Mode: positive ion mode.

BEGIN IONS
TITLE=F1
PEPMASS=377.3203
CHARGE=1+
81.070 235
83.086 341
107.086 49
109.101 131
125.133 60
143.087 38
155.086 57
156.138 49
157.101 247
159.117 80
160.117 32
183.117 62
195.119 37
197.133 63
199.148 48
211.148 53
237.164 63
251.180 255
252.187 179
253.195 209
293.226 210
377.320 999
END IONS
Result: Ion formula C28H41+; adduct and structure open. Class: Steroids and steroid derivatives. May be an in-source fragment. RT = 22.2 min.
Peak assignments: 81.070 C6H9+; 83.086 C6H11+; 107.086 C8H11+; 109.101 C8H13+; 125.133 C9H17+; 155.086 C12H11+; 157.101 C12H13+; 159.117 C12H15+; 183.117 C14H15+ (C14H26 lost); 197.133 C15H17+ (C13H24 lost); 199.148 C15H19+ (C13H22 lost); 211.148 C16H19+ (C12H22 lost); 237.164 C18H21+ (C10H20 lost); 251.180 C19H23+ (C9H18 lost); 252.187 C19H24+•; 253.195 C19H25+ (C9H16 lost); 293.226 C22H29+ (C6H12 lost); 377.320 precursor

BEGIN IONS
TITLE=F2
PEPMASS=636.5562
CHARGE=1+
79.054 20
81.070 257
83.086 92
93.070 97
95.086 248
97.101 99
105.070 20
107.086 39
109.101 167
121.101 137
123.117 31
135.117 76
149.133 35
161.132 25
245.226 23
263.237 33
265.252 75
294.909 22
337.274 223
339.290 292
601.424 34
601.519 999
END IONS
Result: Head-group and chain ions give diacylglycerol: DG 18:1_18:2, C39H70O5, [M+NH4]+. Chain lengths come from the fragments; sn-positions and double-bond positions are open. RT = 22.2 min.
Peak assignments: 81.070 C6H9+; 83.086 C6H11+; 93.070 C7H9+; 95.086 C7H11+; 97.101 C7H13+; 109.101 C8H13+; 121.101 C9H13+; 135.117 C10H15+; 265.252 C18H33O+; 337.274 C21H37O3+; 339.290 C21H39O3+; 601.519 C39H69O4+ (H2O + NH3 lost)

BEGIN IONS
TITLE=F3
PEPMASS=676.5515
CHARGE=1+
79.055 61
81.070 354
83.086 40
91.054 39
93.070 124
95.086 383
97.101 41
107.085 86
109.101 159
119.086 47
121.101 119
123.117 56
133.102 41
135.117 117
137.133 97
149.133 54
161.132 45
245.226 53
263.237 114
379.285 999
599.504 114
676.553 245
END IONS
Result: Tentative composition C41H74NO6+. RT = 22.2 min.
Peak assignments: 79.055 C6H7+; 81.070 C6H9+; 93.070 C7H9+; 95.086 C7H11+; 97.101 C7H13+; 107.085 C8H11+; 109.101 C8H13+; 119.086 C9H11+; 121.101 C9H13+; 123.117 C9H15+; 133.102 C10H13+; 135.117 C10H15+; 137.133 C10H17+; 149.133 C11H17+; 161.132 C12H17+; 245.226 C18H29+; 263.237 C18H31O+; 379.285 C23H39O4+; 599.504 C39H67O4+ (C2H7NO2 lost); 676.553 precursor

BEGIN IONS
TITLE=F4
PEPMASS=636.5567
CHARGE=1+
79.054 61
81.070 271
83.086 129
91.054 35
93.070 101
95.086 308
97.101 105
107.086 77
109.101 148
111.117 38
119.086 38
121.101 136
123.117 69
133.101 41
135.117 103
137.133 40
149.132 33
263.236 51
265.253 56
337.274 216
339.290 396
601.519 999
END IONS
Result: [M+NH4]+ of DG 18:1_18:2, C39H70O5 (rule-based lipid annotation). Chain lengths come from the fragments; sn-positions and double-bond positions are open. RT = 22.3 min.
Peak assignments: 79.054 C6H7+; 81.070 C6H9+; 83.086 C6H11+; 93.070 C7H9+; 95.086 C7H11+; 97.101 C7H13+; 107.086 C8H11+; 109.101 C8H13+; 121.101 C9H13+; 123.117 C9H15+; 133.101 C10H13+; 135.117 C10H15+; 263.236 C18H31O+; 265.253 C18H33O+; 337.274 C21H37O3+; 339.290 C21H39O3+; 601.519 C39H69O4+ (H2O + NH3 lost)

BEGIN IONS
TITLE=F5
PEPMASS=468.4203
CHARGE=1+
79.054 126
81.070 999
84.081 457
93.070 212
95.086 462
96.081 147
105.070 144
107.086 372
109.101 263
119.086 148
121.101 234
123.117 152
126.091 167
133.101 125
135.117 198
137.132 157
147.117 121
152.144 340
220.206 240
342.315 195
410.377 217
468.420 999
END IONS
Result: Ion C32H54NO+, likely [M+H]+ of C32H53NO; structure open. Class: Prenol lipids. RT = 22.3 min.
Peak assignments: 79.054 C6H7+; 81.070 C6H9+; 84.081 C5H10N+; 93.070 C7H9+; 95.086 C7H11+; 96.081 C6H10N+; 105.070 C8H9+; 107.086 C8H11+; 109.101 C8H13+; 119.086 C9H11+; 121.101 C9H13+; 123.117 C9H15+; 126.091 C7H12NO+; 133.101 C10H13+; 135.117 C10H15+; 137.132 C10H17+; 147.117 C11H15+; 152.144 C10H18N+; 220.206 C15H26N+; 342.315 C24H40N+ (C8H14O lost); 410.377 C29H48N+ (C3H6O lost); 468.420 precursor

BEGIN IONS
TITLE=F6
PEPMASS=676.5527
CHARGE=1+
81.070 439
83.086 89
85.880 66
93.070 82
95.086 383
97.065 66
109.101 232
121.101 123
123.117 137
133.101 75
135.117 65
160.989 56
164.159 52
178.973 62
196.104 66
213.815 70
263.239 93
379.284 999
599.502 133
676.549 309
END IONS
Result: Tentative composition C41H74NO6+. RT = 22.3 min.
Peak assignments: 81.070 C6H9+; 83.086 C6H11+; 93.070 C7H9+; 95.086 C7H11+; 97.065 C6H9O+; 109.101 C8H13+; 121.101 C9H13+; 123.117 C9H15+; 133.101 C10H13+; 135.117 C10H15+; 379.284 C23H39O4+; 599.502 C39H67O4+ (C2H7NO2 lost); 676.549 precursor

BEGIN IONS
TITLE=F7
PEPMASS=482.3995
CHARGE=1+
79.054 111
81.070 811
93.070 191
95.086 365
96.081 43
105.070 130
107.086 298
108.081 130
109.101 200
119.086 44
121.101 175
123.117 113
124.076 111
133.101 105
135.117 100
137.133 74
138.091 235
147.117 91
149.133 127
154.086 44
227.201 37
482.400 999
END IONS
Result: Ion formula C32H52NO2+; adduct and structure open. RT = 22.3 min.
Peak assignments: 79.054 C6H7+; 81.070 C6H9+; 93.070 C7H9+; 95.086 C7H11+; 96.081 C6H10N+; 105.070 C8H9+; 107.086 C8H11+; 108.081 C7H10N+; 109.101 C8H13+; 119.086 C9H11+; 121.101 C9H13+; 123.117 C9H15+; 124.076 C7H10NO+; 133.101 C10H13+; 135.117 C10H15+; 137.133 C10H17+; 138.091 C8H12NO+; 147.117 C11H15+; 149.133 C11H17+; 154.086 C8H12NO2+; 227.201 C14H27O2+; 482.400 precursor

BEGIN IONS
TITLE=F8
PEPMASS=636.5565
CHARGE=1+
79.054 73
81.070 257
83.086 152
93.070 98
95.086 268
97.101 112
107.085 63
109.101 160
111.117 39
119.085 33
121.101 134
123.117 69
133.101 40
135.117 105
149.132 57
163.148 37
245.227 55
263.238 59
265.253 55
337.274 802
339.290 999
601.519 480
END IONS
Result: Fragments are those of a diacylglycerol. Mass fits DG 18:1_18:2, C39H70O5, as [M+NH4]+. RT = 22.4 min.
Peak assignments: 79.054 C6H7+; 81.070 C6H9+; 83.086 C6H11+; 93.070 C7H9+; 95.086 C7H11+; 97.101 C7H13+; 107.085 C8H11+; 109.101 C8H13+; 121.101 C9H13+; 123.117 C9H15+; 133.101 C10H13+; 135.117 C10H15+; 149.132 C11H17+; 245.227 C18H29+; 263.238 C18H31O+; 265.253 C18H33O+; 337.274 C21H37O3+; 339.290 C21H39O3+; 601.519 C39H69O4+ (H2O + NH3 lost)

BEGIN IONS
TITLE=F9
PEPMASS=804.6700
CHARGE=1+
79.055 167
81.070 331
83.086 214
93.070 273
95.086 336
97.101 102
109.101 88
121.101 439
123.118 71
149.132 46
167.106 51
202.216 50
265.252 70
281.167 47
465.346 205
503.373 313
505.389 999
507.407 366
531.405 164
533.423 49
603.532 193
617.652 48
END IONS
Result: Ion formula C49H90NO7+; adduct and structure open. Class: Glycerolipids. RT = 22.4 min.
Peak assignments: 79.055 C6H7+; 81.070 C6H9+; 83.086 C6H11+; 93.070 C7H9+; 95.086 C7H11+; 97.101 C7H13+; 109.101 C8H13+; 121.101 C9H13+; 123.118 C9H15+; 149.132 C11H17+; 167.106 C10H15O2+; 202.216 C12H28NO+; 265.252 C18H33O+; 465.346 C27H47NO5+•; 503.373 C31H51O5+; 505.389 C31H53O5+; 507.407 C31H55O5+; 531.405 C33H55O5+

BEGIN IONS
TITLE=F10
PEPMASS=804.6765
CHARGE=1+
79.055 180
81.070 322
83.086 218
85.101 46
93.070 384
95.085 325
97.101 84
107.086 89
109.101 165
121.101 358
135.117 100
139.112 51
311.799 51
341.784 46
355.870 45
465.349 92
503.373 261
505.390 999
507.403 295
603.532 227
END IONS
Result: Ion C49H90NO7+, likely [M+NH4]+ of C49H86O7; structure open. Class: Glycerolipids. RT = 22.4 min.
Peak assignments: 79.055 C6H7+; 81.070 C6H9+; 83.086 C6H11+; 85.101 C6H13+; 93.070 C7H9+; 95.085 C7H11+; 97.101 C7H13+; 107.086 C8H11+; 109.101 C8H13+; 121.101 C9H13+; 135.117 C10H15+; 139.112 C9H15O+; 503.373 C31H51O5+; 505.390 C31H53O5+; 507.403 C31H55O5+

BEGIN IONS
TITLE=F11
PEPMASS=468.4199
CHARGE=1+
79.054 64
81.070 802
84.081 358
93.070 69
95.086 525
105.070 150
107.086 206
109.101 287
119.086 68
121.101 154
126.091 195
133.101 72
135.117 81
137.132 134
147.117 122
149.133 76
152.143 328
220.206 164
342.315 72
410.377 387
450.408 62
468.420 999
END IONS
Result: Ion C32H54NO+, likely [M+H]+ of C32H53NO; structure open. Class: Prenol lipids. RT = 22.5 min.
Peak assignments: 79.054 C6H7+; 81.070 C6H9+; 84.081 C5H10N+; 93.070 C7H9+; 95.086 C7H11+; 105.070 C8H9+; 107.086 C8H11+; 109.101 C8H13+; 119.086 C9H11+; 121.101 C9H13+; 126.091 C7H12NO+; 133.101 C10H13+; 135.117 C10H15+; 137.132 C10H17+; 147.117 C11H15+; 149.133 C11H17+; 152.143 C10H18N+; 220.206 C15H26N+; 342.315 C24H40N+ (C8H14O lost); 410.377 C29H48N+ (C3H6O lost); 450.408 C32H52N+ (H2O lost); 468.420 precursor

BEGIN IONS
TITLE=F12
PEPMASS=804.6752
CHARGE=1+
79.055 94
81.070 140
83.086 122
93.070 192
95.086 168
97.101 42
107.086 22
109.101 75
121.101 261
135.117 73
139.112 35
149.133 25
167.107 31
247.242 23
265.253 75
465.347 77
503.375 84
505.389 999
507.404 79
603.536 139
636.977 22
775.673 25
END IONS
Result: Ion C49H90NO7+, likely [M+NH4]+ of C49H86O7; structure open. Class: Glycerolipids. RT = 22.5 min.
Peak assignments: 79.055 C6H7+; 81.070 C6H9+; 83.086 C6H11+; 93.070 C7H9+; 95.086 C7H11+; 97.101 C7H13+; 109.101 C8H13+; 121.101 C9H13+; 135.117 C10H15+; 265.253 C18H33O+; 503.375 C31H51O5+; 505.389 C31H53O5+; 507.404 C31H55O5+; 603.536 C39H71O4+

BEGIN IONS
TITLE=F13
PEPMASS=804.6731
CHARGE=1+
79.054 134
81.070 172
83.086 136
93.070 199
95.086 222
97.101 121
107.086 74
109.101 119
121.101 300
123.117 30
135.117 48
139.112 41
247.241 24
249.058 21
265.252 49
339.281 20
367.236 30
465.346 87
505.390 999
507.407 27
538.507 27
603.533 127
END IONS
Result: Ion C49H90NO7+, likely [M+NH4]+ of C49H86O7; structure open. Class: Glycerolipids. RT = 22.5 min.
Peak assignments: 79.054 C6H7+; 81.070 C6H9+; 83.086 C6H11+; 93.070 C7H9+; 95.086 C7H11+; 97.101 C7H13+; 107.086 C8H11+; 109.101 C8H13+; 121.101 C9H13+; 135.117 C10H15+; 139.112 C9H15O+; 265.252 C18H33O+; 505.390 C31H53O5+; 603.533 C39H71O4+

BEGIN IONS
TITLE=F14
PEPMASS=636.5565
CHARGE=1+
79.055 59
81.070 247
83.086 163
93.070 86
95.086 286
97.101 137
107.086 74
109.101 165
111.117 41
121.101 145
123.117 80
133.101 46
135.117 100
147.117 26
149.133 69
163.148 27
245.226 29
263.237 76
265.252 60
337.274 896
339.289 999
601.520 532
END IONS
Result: Lipid: DG 18:1_18:2 (C39H70O5, [M+NH4]+). RT = 22.6 min.
Peak assignments: 79.055 C6H7+; 81.070 C6H9+; 83.086 C6H11+; 93.070 C7H9+; 95.086 C7H11+; 97.101 C7H13+; 107.086 C8H11+; 109.101 C8H13+; 111.117 C8H15+; 121.101 C9H13+; 123.117 C9H15+; 133.101 C10H13+; 135.117 C10H15+; 149.133 C11H17+; 263.237 C18H31O+; 265.252 C18H33O+; 337.274 C21H37O3+; 339.289 C21H39O3+; 601.520 C39H69O4+ (H2O + NH3 lost)

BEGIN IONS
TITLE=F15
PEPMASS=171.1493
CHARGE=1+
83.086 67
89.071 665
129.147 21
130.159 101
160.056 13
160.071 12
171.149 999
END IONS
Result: Ion C9H19N2O+, likely [M+H]+ of C9H18N2O; structure open. RT = 22.6 min.
Peak assignments: 83.086 C6H11+ (C3H8N2O lost); 89.071 C3H9N2O+ (C6H10 lost); 171.149 precursor

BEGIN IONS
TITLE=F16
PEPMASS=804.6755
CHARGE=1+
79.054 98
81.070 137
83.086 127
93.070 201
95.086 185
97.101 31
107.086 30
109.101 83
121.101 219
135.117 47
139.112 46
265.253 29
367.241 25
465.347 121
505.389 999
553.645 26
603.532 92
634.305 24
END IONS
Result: Ion C49H90NO7+, likely [M+NH4]+ of C49H86O7; structure open. Class: Glycerolipids. RT = 22.6 min.
Peak assignments: 79.054 C6H7+; 81.070 C6H9+; 83.086 C6H11+; 93.070 C7H9+; 95.086 C7H11+; 109.101 C8H13+; 121.101 C9H13+; 135.117 C10H15+; 139.112 C9H15O+; 465.347 C27H47NO5+•; 505.389 C31H53O5+; 603.532 C39H71O4+

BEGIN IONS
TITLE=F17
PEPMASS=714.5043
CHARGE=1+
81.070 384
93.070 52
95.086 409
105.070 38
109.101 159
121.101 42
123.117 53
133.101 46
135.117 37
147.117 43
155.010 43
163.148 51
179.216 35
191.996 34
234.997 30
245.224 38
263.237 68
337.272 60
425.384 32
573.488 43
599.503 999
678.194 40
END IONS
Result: Ion formula C39H73NO8P+; adduct and structure open. Class: Glycerophospholipids. RT = 22.8 min.
Peak assignments: 81.070 C6H9+; 93.070 C7H9+; 95.086 C7H11+; 109.101 C8H13+; 121.101 C9H13+; 123.117 C9H15+; 133.101 C10H13+; 147.117 C11H15+; 155.010 C3H8O5P+; 163.148 C12H19+; 263.237 C18H31O+; 573.488 C37H65O4+ (C2H8NO4P lost)

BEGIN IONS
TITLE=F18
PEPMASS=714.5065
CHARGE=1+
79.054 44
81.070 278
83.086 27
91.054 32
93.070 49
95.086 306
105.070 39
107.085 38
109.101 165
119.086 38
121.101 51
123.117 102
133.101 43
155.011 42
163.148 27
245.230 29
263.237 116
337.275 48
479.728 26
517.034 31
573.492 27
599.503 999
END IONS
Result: Ion formula C39H73NO8P+; adduct and structure open. Class: Glycerophospholipids. RT = 22.8 min.
Peak assignments: 79.054 C6H7+; 81.070 C6H9+; 93.070 C7H9+; 95.086 C7H11+; 109.101 C8H13+; 121.101 C9H13+; 123.117 C9H15+; 133.101 C10H13+; 155.011 C3H8O5P+; 263.237 C18H31O+; 337.275 C21H37O3+

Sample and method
Source: Fusarium culmorum
MS platform: Q-Exactive
Preparation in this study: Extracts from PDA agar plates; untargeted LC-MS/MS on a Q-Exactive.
Medium: PDA agar
Treatment: monoculture
Dataset: Fusarium - Serratia Interaction
Keywords: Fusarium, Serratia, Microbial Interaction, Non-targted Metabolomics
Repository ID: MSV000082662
